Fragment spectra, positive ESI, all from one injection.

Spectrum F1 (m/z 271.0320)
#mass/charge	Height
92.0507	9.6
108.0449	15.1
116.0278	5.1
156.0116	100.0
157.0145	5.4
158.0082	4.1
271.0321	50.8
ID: [M+H]+ of sulfamethizole (C9H10N4O2S2); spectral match. Cc1nnc(NS(=O)(=O)c2ccc(N)cc2)s1. RT 2.5 min.
Annotated peaks: 92.0507 C6H6N+ (*c1ccc(N)cc1) | 108.0449 C6H6NO+ (C3H5N3OS2 lost) | 116.0278 C3H6N3S+ (C6H5NO2S lost) | 156.0116 C6H6NO2S+ (*S(=O)(=O)c1ccc(N)cc1) | 271.0321 C9H11N4O2S2+ (precursor)

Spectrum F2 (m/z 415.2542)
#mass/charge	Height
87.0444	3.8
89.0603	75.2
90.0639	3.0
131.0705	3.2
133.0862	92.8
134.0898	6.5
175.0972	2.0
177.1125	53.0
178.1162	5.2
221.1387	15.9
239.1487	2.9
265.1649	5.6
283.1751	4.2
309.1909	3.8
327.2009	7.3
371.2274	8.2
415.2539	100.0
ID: Neutral formula C18H38O10 ([M+H]+); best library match Nonaethylene glycol, SMILES OCCOCCOCCOCCOCCOCCOCCOCCOCCO. RT 2.6 min.
Annotated peaks: 87.0444 C4H7O2+ | 89.0603 C4H9O2+ (*CCOCCO) | 131.0705 C6H11O3+ | 133.0862 C6H13O3+ (*CCOCCOCCO) | 175.0972 C8H15O4+ | 177.1125 C8H17O4+ (*CCOCCOCCOCCO) | 221.1387 C10H21O5+ (*CCOCCOCCOCCOCCO) | 239.1487 C10H23O6+ (*OCCOCCOCCOCCOCCO) | 265.1649 C12H25O6+ (*CCOCCOCCOCCOCCOCCO) | 283.1751 C12H27O7+ (*OCCOCCOCCOCCOCCOCCO) | 309.1909 C14H29O7+ (*CCOCCOCCOCCOCCOCCOCCO) | 327.2009 C14H31O8+ (*OCCOCCOCCOCCOCCOCCOCCO) | 371.2274 C16H35O9+ (C2H4O lost) | 415.2539 C18H39O10+ (precursor)

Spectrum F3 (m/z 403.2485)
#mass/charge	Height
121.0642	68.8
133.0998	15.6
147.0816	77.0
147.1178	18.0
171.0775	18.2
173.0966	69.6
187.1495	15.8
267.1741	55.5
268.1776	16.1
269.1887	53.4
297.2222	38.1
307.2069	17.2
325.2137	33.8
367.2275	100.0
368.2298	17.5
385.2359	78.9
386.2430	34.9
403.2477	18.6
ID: Composition C24H35O5+; not identified further. RT 4.0 min.
Annotated peaks: 121.0642 C8H9O+ | 147.0816 C10H11O+ | 147.1178 C11H15+ | 173.0966 C12H13O+ | 187.1495 C14H19+ | 267.1741 C19H23O+ (C5H12O4 lost) | 297.2222 C21H29O+ (C3H6O4 lost) | 307.2069 C22H27O+ (C2H8O4 lost) | 367.2275 C24H31O3+ (2 H2O lost) | 403.2477 C24H35O5+ (precursor)

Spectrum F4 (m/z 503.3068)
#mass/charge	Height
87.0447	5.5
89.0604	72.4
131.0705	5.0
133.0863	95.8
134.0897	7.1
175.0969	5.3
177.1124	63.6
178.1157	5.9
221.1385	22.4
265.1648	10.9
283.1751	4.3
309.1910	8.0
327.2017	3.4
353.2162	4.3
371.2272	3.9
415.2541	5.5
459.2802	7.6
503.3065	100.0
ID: [M+H]+ of undecaethylene glycol (C22H46O12); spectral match. O(CCOCCOCCO)CCOCCOCCOCCOCCOCCOCCOCCO. RT 2.8 min.
Annotated peaks: 87.0447 C4H7O2+ | 89.0604 C4H9O2+ (*CCOCCO) | 131.0705 C6H11O3+ | 133.0863 C6H13O3+ (*CCOCCOCCO) | 175.0969 C8H15O4+ | 177.1124 C8H17O4+ (*CCOCCOCCOCCO) | 221.1385 C10H21O5+ (*CCOCCOCCOCCOCCO) | 265.1648 C12H25O6+ (*CCOCCOCCOCCOCCOCCO) | 283.1751 C12H27O7+ (*OCCOCCOCCOCCOCCOCCO) | 327.2017 C14H31O8+ (*OCCOCCOCCOCCOCCOCCOCCO) | 503.3065 C22H47O12+ (precursor)

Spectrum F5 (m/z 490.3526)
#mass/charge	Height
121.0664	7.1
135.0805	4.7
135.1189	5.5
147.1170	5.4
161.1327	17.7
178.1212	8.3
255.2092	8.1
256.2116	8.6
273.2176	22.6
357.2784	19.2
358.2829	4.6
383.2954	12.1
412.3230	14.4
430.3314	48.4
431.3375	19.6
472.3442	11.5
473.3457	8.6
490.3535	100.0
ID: C29H48NO5+; most likely C29H47NO5 as [M+H]+. No structure assigned. Class: Steroids and steroid derivatives. RT 4.2 min.
Annotated peaks: 135.0805 C9H11O+ | 147.1170 C11H15+ | 161.1327 C12H17+ | 357.2784 C24H37O2+ (C5H11NO3 lost) | 383.2954 C26H39O2+ (C3H9NO3 lost) | 412.3230 C27H42NO2+ (C2H6O3 lost) | 430.3314 C27H44NO3+ (C2H4O2 lost) | 472.3442 C29H46NO4+ (H2O lost) | 490.3535 C29H48NO5+ (precursor)
Ranked candidates for C29H47NO5 [M+H]+: CC(=O)OC1CC(CO)CNC12OC1CC3C4CCC5CC(O)CCC5(C)C4CCC3(C)C1C2C (in silico): 0.15 | CC(=O)OC1CCC2(C)C(CCC3C2CCC2(C)C3CC3OC4(NCC(CO)CC4O)C(C)C32)C1 (in silico): 0.03 | not listed: 0.82

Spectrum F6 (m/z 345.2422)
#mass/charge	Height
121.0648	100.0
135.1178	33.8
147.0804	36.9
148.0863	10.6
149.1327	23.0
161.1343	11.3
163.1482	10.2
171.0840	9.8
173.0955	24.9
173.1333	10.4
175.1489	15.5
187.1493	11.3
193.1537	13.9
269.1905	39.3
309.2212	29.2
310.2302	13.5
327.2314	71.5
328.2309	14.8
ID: Composition C22H33O3+; not identified further. Class: Steroids and steroid derivatives. RT 4.4 min.
Annotated peaks: 121.0648 C8H9O+ | 135.1178 C10H15+ | 147.0804 C10H11O+ (C12H22O2 lost) | 149.1327 C11H17+ (C11H16O3 lost) | 163.1482 C12H19+ (C10H14O3 lost) | 173.0955 C12H13O+ (C10H20O2 lost) | 173.1333 C13H17+ (C9H16O3 lost) | 175.1489 C13H19+ (C9H14O3 lost) | 187.1493 C14H19+ (C8H14O3 lost) | 269.1905 C19H25O+ (C3H8O2 lost) | 309.2212 C22H29O+ (2 H2O lost) | 310.2302 C22H30O+• | 327.2314 C22H31O2+ (H2O lost)

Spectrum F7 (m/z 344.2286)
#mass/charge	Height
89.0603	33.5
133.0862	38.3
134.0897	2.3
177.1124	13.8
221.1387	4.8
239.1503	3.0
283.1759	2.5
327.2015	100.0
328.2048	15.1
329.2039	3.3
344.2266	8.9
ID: heptaethylene glycol, OCCOCCOCCOCCOCCOCCOCCO; C14H30O8, [M+NH4]+. No standard was run. RT 2.3 min.
Annotated peaks: 89.0603 C4H9O2+ (*CCOCCO) | 133.0862 C6H13O3+ (*CCOCCOCCO) | 177.1124 C8H17O4+ (*CCOCCOCCOCCO) | 327.2015 C14H31O8+ (NH3 lost) | 344.2266 C14H34NO8+ (precursor)
Ranked candidates for C14H30O8 [M+NH4]+: heptaethylene glycol, OCCOCCOCCOCCOCCOCCOCCO: 0.97 | not listed: 0.03

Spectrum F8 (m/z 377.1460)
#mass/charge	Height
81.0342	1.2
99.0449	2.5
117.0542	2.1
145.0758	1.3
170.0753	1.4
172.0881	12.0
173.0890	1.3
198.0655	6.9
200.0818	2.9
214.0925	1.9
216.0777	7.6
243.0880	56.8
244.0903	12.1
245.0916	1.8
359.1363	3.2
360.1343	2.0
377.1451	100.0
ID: Level 3: C17H20N4O6 | [M+H]+ | Riboflavin or isomer | Cc1cc2nc3c(=O)[nH]c(=O)nc-3n(CC(O)C(O)C(O)CO)c2cc1C. RT 2.5 min.
Annotated peaks: 81.0342 C5H5O+ | 99.0449 C5H7O2+ | 117.0542 C5H9O3+ | 145.0758 C9H9N2+ | 172.0881 C10H10N3+ | 200.0818 C11H10N3O+ (C6H11NO5 lost) | 216.0777 C11H10N3O2+ (C6H11NO4 lost) | 377.1451 C17H21N4O6+ (precursor)

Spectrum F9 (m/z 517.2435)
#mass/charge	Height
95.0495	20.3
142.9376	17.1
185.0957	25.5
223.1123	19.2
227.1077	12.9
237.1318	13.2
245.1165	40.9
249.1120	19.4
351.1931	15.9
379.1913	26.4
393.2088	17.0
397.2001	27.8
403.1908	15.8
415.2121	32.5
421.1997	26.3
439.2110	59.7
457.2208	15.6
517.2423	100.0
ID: C28H37O9+; most likely C28H36O9 as [M+H]+. No structure assigned. RT 4.3 min.
Annotated peaks: 95.0495 C6H7O+ | 185.0957 C13H13O+ | 223.1123 C16H15O+ | 227.1077 C15H15O2+ | 249.1120 C14H17O4+ | 379.1913 C24H27O4+ (C4H10O5 lost) | 393.2088 C25H29O4+ (C3H8O5 lost) | 397.2001 C24H29O5+ (C4H8O4 lost) | 403.1908 C26H27O4+ (C2H10O5 lost) | 415.2121 C24H31O6+ (C4H6O3 lost) | 439.2110 C26H31O6+ (C2H6O3 lost) | 517.2423 C28H37O9+ (precursor)

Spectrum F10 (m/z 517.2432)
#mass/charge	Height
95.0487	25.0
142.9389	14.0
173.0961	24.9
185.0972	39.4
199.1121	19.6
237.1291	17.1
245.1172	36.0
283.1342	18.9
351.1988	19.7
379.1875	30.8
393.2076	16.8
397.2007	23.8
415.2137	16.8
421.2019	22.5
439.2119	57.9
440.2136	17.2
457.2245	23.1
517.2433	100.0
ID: C28H37O9+; most likely C28H36O9 as [M+H]+. No structure assigned. RT 4.3 min.
Annotated peaks: 95.0487 C6H7O+ | 173.0961 C12H13O+ | 185.0972 C13H13O+ | 199.1121 C14H15O+ | 237.1291 C17H17O+ | 245.1172 C15H17O3+ | 283.1342 C18H19O3+ | 393.2076 C25H29O4+ (C3H8O5 lost) | 397.2007 C24H29O5+ (C4H8O4 lost) | 415.2137 C24H31O6+ (C4H6O3 lost) | 421.2019 C26H29O5+ (C2H8O4 lost) | 439.2119 C26H31O6+ (C2H6O3 lost) | 457.2245 C26H33O7+ (C2H4O2 lost) | 517.2433 C28H37O9+ (precursor)

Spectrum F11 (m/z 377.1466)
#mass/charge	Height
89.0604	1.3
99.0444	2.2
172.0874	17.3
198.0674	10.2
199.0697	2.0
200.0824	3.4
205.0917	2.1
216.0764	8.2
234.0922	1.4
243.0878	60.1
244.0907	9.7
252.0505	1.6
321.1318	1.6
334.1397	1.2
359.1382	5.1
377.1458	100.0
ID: Formula C17H20N4O6, ion [M+H]+. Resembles Riboflavin (n1c2c(=O)[nH]c(=O)nc-2n(CC(O)C(O)C(O)CO)c2cc(C)c(C)cc12) but not peak for peak; possibly an isomer. RT 2.5 min.
Annotated peaks: 99.0444 C5H7O2+ | 172.0874 C10H10N3+ | 198.0674 C11H8N3O+ (C6H13NO5 lost) | 200.0824 C11H10N3O+ (C6H11NO5 lost) | 334.1397 C16H20N3O5+ (HNCO lost) | 377.1458 C17H21N4O6+ (precursor)

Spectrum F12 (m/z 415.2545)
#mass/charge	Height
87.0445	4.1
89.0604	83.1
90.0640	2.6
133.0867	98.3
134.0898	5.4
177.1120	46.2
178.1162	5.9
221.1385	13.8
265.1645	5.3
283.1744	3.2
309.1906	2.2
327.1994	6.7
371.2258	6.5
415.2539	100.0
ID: C18H38O10, seen as [M+H]+. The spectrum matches Nonaethylene glycol, OCCOCCOCCOCCOCCOCCOCCOCCOCCO (MSI level 2). RT 2.6 min.
Annotated peaks: 87.0445 C4H7O2+ | 89.0604 C4H9O2+ (*CCOCCO) | 133.0867 C6H13O3+ (*CCOCCOCCO) | 177.1120 C8H17O4+ (*CCOCCOCCOCCO) | 221.1385 C10H21O5+ (*CCOCCOCCOCCOCCO) | 265.1645 C12H25O6+ (*CCOCCOCCOCCOCCOCCO) | 309.1906 C14H29O7+ (*CCOCCOCCOCCOCCOCCOCCO) | 415.2539 C18H39O10+ (precursor)

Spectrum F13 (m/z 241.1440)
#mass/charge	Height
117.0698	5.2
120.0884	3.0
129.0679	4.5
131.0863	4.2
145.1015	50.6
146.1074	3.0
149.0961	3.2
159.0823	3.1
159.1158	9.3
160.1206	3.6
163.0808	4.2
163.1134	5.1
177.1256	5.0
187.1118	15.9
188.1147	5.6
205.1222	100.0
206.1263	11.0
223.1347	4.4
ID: C13H21O4+; most likely C13H20O4 as [M+H]+. No structure assigned. RT 2.8 min.
Annotated peaks: 117.0698 C9H9+ (C4H12O4 lost) | 131.0863 C10H11+ (C3H10O4 lost) | 145.1015 C11H13+ (C2H8O4 lost) | 187.1118 C13H15O+ (3 H2O lost) | 205.1222 C13H17O2+ (2 H2O lost)
Ranked candidates for C13H20O4 [M+H]+: CC12CCC(O)C(CCC(=O)O)C1CCC2=O: 0.38 | CC12CCC3CC(=O)OCC3C1(O)CCC2O: 0.05 | not listed: 0.57

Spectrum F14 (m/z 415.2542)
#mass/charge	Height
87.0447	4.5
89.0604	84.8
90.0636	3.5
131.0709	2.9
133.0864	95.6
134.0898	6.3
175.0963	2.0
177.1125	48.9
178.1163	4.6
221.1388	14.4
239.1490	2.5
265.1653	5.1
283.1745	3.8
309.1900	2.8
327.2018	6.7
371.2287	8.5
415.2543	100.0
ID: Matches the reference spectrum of Nonaethylene glycol. Formula C18H38O10, ion [M+H]+, structure OCCOCCOCCOCCOCCOCCOCCOCCOCCO. RT 2.6 min.
Annotated peaks: 87.0447 C4H7O2+ | 89.0604 C4H9O2+ (*CCOCCO) | 131.0709 C6H11O3+ | 133.0864 C6H13O3+ (*CCOCCOCCO) | 175.0963 C8H15O4+ | 177.1125 C8H17O4+ (*CCOCCOCCOCCO) | 221.1388 C10H21O5+ (*CCOCCOCCOCCOCCO) | 239.1490 C10H23O6+ (*OCCOCCOCCOCCOCCO) | 265.1653 C12H25O6+ (*CCOCCOCCOCCOCCOCCO) | 283.1745 C12H27O7+ (*OCCOCCOCCOCCOCCOCCO) | 309.1900 C14H29O7+ (*CCOCCOCCOCCOCCOCCOCCO) | 327.2018 C14H31O8+ (*OCCOCCOCCOCCOCCOCCOCCO) | 371.2287 C16H35O9+ (C2H4O lost) | 415.2543 C18H39O10+ (precursor)

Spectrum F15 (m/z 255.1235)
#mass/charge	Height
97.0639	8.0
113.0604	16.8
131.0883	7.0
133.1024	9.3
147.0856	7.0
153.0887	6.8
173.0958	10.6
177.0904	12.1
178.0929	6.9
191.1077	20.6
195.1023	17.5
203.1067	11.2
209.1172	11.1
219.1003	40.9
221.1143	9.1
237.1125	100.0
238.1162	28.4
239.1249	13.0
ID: Composition C13H19O5+; not identified further. RT 2.1 min.
Annotated peaks: 113.0604 C6H9O2+ (C7H10O3 lost) | 133.1024 C10H13+ (C3H6O5 lost) | 173.0958 C12H13O+ (CH6O4 lost) | 191.1077 C12H15O2+ (CH2O2 + H2O lost) | 195.1023 C11H15O3+ (C2H4O2 lost) | 209.1172 C12H17O3+ (CH2O2 lost) | 237.1125 C13H17O4+ (H2O lost)

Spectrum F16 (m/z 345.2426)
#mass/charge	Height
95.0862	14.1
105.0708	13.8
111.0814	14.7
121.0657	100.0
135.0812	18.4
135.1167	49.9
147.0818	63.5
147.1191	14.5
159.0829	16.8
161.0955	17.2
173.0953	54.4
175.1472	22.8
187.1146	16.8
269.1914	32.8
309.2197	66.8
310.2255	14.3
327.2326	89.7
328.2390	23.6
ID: C22H33O3+; most likely C22H32O3 as [M+H]+. No structure assigned. RT 4.4 min.
Annotated peaks: 95.0862 C7H11+ | 105.0708 C8H9+ | 111.0814 C7H11O+ | 121.0657 C8H9O+ | 135.0812 C9H11O+ | 135.1167 C10H15+ | 147.0818 C10H11O+ (C12H22O2 lost) | 161.0955 C11H13O+ (C11H20O2 lost) | 269.1914 C19H25O+ (C3H8O2 lost) | 327.2326 C22H31O2+ (H2O lost) | 328.2390 C22H32O2+•
Ranked candidates for C22H32O3 [M+H]+: CC(C(O)O)C1CCC2C3CCC4=CC(=O)C=CC4(C)C3CCC12C: 0.11 | CC(CO)C1CCC2C3C(O)CC4=CC(=O)C=CC4(C)C3CCC12C: 0.04 | CC(CO)C1CC(O)C2C3CCC4=CC(=O)C=CC4(C)C3CCC12C: 0.03 | not listed: 0.82

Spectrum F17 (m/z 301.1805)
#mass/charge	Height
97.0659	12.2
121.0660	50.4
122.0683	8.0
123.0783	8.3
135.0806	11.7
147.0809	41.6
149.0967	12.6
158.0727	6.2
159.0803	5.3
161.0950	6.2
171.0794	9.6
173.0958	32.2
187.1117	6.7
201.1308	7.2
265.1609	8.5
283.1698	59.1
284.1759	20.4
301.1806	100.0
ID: C19H25O3+; most likely C19H24O3 as [M+H]+. No structure assigned. RT 3.6 min.
Annotated peaks: 97.0659 C6H9O+ | 121.0660 C8H9O+ (C11H16O2 lost) | 135.0806 C9H11O+ (C10H14O2 lost) | 147.0809 C10H11O+ (C9H14O2 lost) | 149.0967 C10H13O+ (C9H12O2 lost) | 158.0727 C11H10O+• | 159.0803 C11H11O+ (C8H14O2 lost) | 173.0958 C12H13O+ (C7H12O2 lost) | 187.1117 C13H15O+ (C6H10O2 lost) | 283.1698 C19H23O2+ (H2O lost) | 301.1806 C19H25O3+ (precursor)
Ranked candidates for C19H24O3 [M+H]+: CC12C=CC(=O)C=C1CCC1C2C(O)CC2(C)C(=O)CCC12: 0.14 | CC12C=CC(=O)CC1=CC(O)C1C2CCC2(C)C(=O)CCC12: 0.04 | CC12C=CC(=O)C=C1CCC1C2CC(O)C2(C)C(=O)CCC12: 0.03 | 14-Hydroxyandrosta-1,4-diene-3,17-dione, CC12C=CC(=O)C=C1CCC1C2CCC2(C)C(=O)CCC12O: 0.03 | not listed: 0.76

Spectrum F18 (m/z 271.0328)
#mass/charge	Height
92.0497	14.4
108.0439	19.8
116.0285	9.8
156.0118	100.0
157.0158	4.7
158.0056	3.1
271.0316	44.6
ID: C9H10N4O2S2, seen as [M+H]+. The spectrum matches sulfamethizole, O=S(=O)(Nc1nnc(C)s1)c1ccc(N)cc1 (MSI level 2). RT 2.5 min.
Annotated peaks: 92.0497 C6H6N+ (*c1ccc(N)cc1) | 108.0439 C6H6NO+ (C3H5N3OS2 lost) | 116.0285 C3H6N3S+ (C6H5NO2S lost) | 156.0118 C6H6NO2S+ (*S(=O)(=O)c1ccc(N)cc1) | 271.0316 C9H11N4O2S2+ (precursor)

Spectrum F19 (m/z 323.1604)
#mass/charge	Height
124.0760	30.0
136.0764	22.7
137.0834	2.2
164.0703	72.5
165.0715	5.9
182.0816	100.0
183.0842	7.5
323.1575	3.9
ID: Ion formula probably C16H23N2O5+. RT 2.8 min.
Annotated peaks: 124.0760 C7H10NO+ (C9H13NO4 lost) | 136.0764 C8H10NO+ (C8H13NO4 lost) | 164.0703 C9H10NO2+ (C7H13NO3 lost) | 182.0816 C9H12NO3+ (C7H11NO2 lost) | 323.1575 C16H23N2O5+ (precursor)

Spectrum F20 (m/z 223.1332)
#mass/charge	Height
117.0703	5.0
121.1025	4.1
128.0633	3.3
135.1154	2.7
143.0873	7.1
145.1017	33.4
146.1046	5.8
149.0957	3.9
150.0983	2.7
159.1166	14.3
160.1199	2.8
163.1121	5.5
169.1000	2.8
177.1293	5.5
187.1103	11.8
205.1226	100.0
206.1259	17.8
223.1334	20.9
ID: Composition C13H19O3+; not identified further. This ion alone may not settle the call. RT 2.7 min.
Annotated peaks: 117.0703 C9H9+ (C4H10O3 lost) | 145.1017 C11H13+ (C2H6O3 lost) | 159.1166 C12H15+ (CH2O2 + H2O lost) | 163.1121 C11H15O+ (C2H4O2 lost) | 205.1226 C13H17O2+ (H2O lost) | 223.1334 C13H19O3+ (precursor)

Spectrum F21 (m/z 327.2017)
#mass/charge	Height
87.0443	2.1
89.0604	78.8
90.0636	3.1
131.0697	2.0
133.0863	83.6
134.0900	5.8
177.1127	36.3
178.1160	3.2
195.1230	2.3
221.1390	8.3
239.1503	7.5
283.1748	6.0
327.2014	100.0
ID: Composition C14H31O8+; not identified further. RT 2.4 min.
Annotated peaks: 89.0604 C4H9O2+ | 133.0863 C6H13O3+ (C8H18O5 lost) | 177.1127 C8H17O4+ (C6H14O4 lost) | 221.1390 C10H21O5+ (C4H10O3 lost) | 239.1503 C10H23O6+ (C4H8O2 lost) | 283.1748 C12H27O7+ (C2H4O lost) | 327.2014 C14H31O8+ (precursor)

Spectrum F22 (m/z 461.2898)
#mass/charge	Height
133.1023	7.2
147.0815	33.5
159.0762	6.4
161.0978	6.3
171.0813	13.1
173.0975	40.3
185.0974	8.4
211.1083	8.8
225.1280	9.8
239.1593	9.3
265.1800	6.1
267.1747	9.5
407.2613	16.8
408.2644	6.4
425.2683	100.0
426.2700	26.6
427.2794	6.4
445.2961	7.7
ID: Composition C27H41O6+; not identified further. Class: Steroids and steroid derivatives. RT 4.2 min.
Annotated peaks: 133.1023 C10H13+ | 147.0815 C10H11O+ | 171.0813 C12H11O+ | 173.0975 C12H13O+ | 185.0974 C13H13O+ | 225.1280 C16H17O+ | 265.1800 C16H25O3+ (C11H16O3 lost) | 267.1747 C19H23O+ (C8H18O5 lost) | 425.2683 C27H37O4+ (2 H2O lost)

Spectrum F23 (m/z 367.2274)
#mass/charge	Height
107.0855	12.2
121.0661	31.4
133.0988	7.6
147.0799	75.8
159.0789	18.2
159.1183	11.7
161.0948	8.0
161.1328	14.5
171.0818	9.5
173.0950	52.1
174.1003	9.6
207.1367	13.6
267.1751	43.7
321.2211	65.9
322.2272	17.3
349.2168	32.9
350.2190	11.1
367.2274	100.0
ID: Composition C24H31O3+; not identified further. Class: Steroids and steroid derivatives. RT 4.5 min.
Annotated peaks: 107.0855 C8H11+ | 121.0661 C8H9O+ | 147.0799 C10H11O+ | 161.1328 C12H17+ | 171.0818 C12H11O+ (C12H20O2 lost) | 267.1751 C19H23O+ (C5H8O2 lost) | 321.2211 C23H29O+ (CH2O2 lost) | 349.2168 C24H29O2+ (H2O lost) | 367.2274 C24H31O3+ (precursor)
Ranked candidates for C24H32O4 [M+H-H2O]+: CC(C=CC(=O)O)C1CCC2C3C(O)CC4=CC(=O)C=CC4(C)C3CCC12C (in silico): 0.09 | CC(C=CC(=O)O)C1CCC2C3CCC4=CC(=O)C=CC4(C)C3CC(O)C12C: 0.05 | not listed: 0.86

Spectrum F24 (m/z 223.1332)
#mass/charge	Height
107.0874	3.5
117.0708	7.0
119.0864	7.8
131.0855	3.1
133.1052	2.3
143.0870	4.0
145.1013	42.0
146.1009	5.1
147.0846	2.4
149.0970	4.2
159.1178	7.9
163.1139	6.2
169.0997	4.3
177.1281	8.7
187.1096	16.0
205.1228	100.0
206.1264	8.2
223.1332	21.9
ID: C13H19O3+; most likely C13H18O3 as [M+H]+. No structure assigned. RT 2.8 min.
Annotated peaks: 117.0708 C9H9+ (C4H10O3 lost) | 119.0864 C9H11+ (C4H8O3 lost) | 145.1013 C11H13+ (C2H6O3 lost) | 149.0970 C10H13O+ (C3H6O2 lost) | 159.1178 C12H15+ (CH2O2 + H2O lost) | 177.1281 C12H17O+ (CH2O2 lost) | 205.1228 C13H17O2+ (H2O lost) | 223.1332 C13H19O3+ (precursor)
Ranked candidates for C13H18O3 [M+H]+: CC12CCC3OC(=O)CCC3C1CCC2=O: 0.07 | 11,12-dihydroxytetracyclo[7.3.1.02,6.06,10]tridecan-5-one, O=C1CCC2C3CC4CCC12C4C(O)C3O: 0.06 | CC12CCC3CCCC4CC(=O)OC34C1O2: 0.04 | not listed: 0.83

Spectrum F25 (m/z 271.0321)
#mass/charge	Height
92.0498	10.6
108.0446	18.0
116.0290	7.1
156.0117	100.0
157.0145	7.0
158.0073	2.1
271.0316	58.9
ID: C9H10N4O2S2, seen as [M+H]+. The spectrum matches sulfamethizole, Cc1nnc(NS(=O)(=O)c2ccc(N)cc2)s1 (MSI level 2). RT 2.5 min.
Annotated peaks: 92.0498 C6H6N+ (*c1ccc(N)cc1) | 108.0446 C6H6NO+ (C3H5N3OS2 lost) | 156.0117 C6H6NO2S+ (*S(=O)(=O)c1ccc(N)cc1) | 271.0316 C9H11N4O2S2+ (precursor)

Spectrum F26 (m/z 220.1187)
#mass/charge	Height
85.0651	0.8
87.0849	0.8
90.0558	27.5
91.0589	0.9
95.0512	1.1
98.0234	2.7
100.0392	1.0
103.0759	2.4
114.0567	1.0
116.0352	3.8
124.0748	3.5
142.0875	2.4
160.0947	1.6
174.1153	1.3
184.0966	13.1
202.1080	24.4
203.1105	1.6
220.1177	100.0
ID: [M+H]+, C9H17NO5, CC(C)(CO)C(O)C(=O)NCCC(=O)O, pantothenic acid [level 2]. RT 1.0 min.
Annotated peaks: 85.0651 C5H9O+ (C4H9NO4 lost) | 90.0558 C3H8NO2+ (C6H10O3 lost) | 98.0234 C4H4NO2+ (C5H14O3 lost) | 100.0392 C4H6NO2+ (C5H12O3 lost) | 103.0759 C5H11O2+ (*C(O)C(C)(C)CO) | 116.0352 C4H6NO3+ (*C(=O)NCCC(=O)O) | 142.0875 C7H12NO2+ (C2H6O3 lost) | 184.0966 C9H14NO3+ (2 H2O lost) | 202.1080 C9H16NO4+ (H2O lost) | 220.1177 C9H18NO5+ (precursor)

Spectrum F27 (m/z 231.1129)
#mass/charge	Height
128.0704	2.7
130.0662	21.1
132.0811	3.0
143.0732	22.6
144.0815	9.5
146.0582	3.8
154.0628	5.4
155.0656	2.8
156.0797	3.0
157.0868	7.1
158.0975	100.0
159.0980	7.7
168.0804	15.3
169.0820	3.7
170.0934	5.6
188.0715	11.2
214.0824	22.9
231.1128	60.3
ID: Tentative: Tetrahydroharman-3-carboxylic acid (C13H14N2O2, [M+H]+), CC1NC(C(=O)O)Cc2c1[nH]c1ccccc21, or a close isomer. RT 2.2 min.
Annotated peaks: 130.0662 C9H8N+ (C4H7NO2 lost) | 132.0811 C9H10N+ (C4H5NO2 lost) | 143.0732 C10H9N+• | 144.0815 C10H10N+ (C3H5NO2 lost) | 158.0975 C11H12N+ (C2H3NO2 lost) | 168.0804 C12H10N+ (CH5NO2 lost) | 188.0715 C11H10NO2+ (C2H5N lost) | 231.1128 C13H15N2O2+ (precursor)

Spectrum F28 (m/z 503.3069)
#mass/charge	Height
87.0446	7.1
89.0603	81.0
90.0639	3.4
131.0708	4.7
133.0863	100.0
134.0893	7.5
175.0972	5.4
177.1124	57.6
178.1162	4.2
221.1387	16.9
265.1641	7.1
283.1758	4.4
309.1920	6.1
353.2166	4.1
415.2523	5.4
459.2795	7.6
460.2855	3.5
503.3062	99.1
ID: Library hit: undecaethylene glycol; C22H46O12; [M+H]+; OCCOCCOCCOCCOCCOCCOCCOCCOCCOCCOCCO. RT 2.8 min.
Annotated peaks: 87.0446 C4H7O2+ | 89.0603 C4H9O2+ (*CCOCCO) | 131.0708 C6H11O3+ | 133.0863 C6H13O3+ (*CCOCCOCCO) | 175.0972 C8H15O4+ | 177.1124 C8H17O4+ (*CCOCCOCCOCCO) | 221.1387 C10H21O5+ (*CCOCCOCCOCCOCCO) | 265.1641 C12H25O6+ (*CCOCCOCCOCCOCCOCCO) | 283.1758 C12H27O7+ (*OCCOCCOCCOCCOCCOCCO) | 503.3062 C22H47O12+ (precursor)

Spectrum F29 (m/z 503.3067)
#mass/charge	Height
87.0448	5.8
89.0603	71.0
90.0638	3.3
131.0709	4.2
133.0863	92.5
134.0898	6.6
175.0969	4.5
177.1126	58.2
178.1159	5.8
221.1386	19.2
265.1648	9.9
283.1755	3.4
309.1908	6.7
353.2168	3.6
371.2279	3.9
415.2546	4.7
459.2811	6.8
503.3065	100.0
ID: undecaethylene glycol, C22H46O12, [M+H]+, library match (level 2). SMILES OCCOCCOCCOCCOCCOCCOCCOCCOCCOCCOCCO. RT 2.8 min.
Annotated peaks: 87.0448 C4H7O2+ | 89.0603 C4H9O2+ (*CCOCCO) | 131.0709 C6H11O3+ | 133.0863 C6H13O3+ (*CCOCCOCCO) | 175.0969 C8H15O4+ | 177.1126 C8H17O4+ (*CCOCCOCCOCCO) | 221.1386 C10H21O5+ (*CCOCCOCCOCCOCCO) | 265.1648 C12H25O6+ (*CCOCCOCCOCCOCCOCCO) | 283.1755 C12H27O7+ (*OCCOCCOCCOCCOCCOCCO) | 459.2811 C20H43O11+ (C2H4O lost) | 503.3065 C22H47O12+ (precursor)

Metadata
Sample origin: Homo sapiens
MS platform: maXis impact HD
Method: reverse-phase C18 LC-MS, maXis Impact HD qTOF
Extract: 90% ethanol-water
Material: stool (fecal swab)
Title: American Gut Phase 1 - Metabolomics
Accession: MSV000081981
